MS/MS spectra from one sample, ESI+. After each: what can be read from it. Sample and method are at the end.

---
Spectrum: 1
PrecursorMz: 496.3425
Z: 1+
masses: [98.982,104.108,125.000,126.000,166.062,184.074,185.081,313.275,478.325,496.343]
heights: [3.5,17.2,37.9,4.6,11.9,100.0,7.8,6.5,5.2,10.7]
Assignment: lysophosphatidylcholine; LPC 16:0; C24H50NO7P; [M+H]+. Retention 5.6 min.

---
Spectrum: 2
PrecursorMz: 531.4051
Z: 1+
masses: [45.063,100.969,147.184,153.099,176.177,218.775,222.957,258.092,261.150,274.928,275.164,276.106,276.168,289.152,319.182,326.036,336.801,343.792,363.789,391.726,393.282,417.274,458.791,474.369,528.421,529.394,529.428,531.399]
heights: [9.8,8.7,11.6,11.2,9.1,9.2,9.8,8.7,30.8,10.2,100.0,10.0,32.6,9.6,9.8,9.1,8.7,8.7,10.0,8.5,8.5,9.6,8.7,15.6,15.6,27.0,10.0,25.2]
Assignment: Composition C33H55O5+; not identified further. Retention 8.2 min.

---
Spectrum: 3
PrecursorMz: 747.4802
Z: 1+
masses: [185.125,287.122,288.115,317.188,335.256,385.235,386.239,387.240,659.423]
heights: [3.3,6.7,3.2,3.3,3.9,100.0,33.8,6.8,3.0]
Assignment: Composition C44H68NaO8+; not identified further. Retention 7.4 min.

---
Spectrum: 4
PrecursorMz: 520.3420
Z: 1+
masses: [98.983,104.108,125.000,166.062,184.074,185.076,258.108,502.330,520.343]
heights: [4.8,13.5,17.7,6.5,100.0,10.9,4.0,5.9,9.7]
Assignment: Peaks explained: 166.062 C5H13NO3P+, 125.000 C2H6O4P+. LPC 18:2, C26H50NO7P, [M+H]+; lysophosphatidylcholine by its class-specific fragments. Retention 5.4 min.

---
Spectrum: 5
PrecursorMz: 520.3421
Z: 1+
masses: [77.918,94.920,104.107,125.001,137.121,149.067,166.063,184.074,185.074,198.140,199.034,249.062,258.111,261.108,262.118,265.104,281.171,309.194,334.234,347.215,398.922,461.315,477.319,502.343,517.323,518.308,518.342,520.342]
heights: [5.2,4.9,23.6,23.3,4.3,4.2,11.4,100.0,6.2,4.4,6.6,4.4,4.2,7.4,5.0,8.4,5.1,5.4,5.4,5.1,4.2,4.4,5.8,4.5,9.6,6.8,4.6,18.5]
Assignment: Fragment formulas: 184.074 C5H15NO4P+, 104.107 C5H14NO+. Lipid: LPC 18:2 (C26H50NO7P, [M+H]+). Retention 5.5 min.

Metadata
MS platform: maXis
Study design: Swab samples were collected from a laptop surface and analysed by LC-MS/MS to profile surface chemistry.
Run type: blank
Dataset: laptop v3
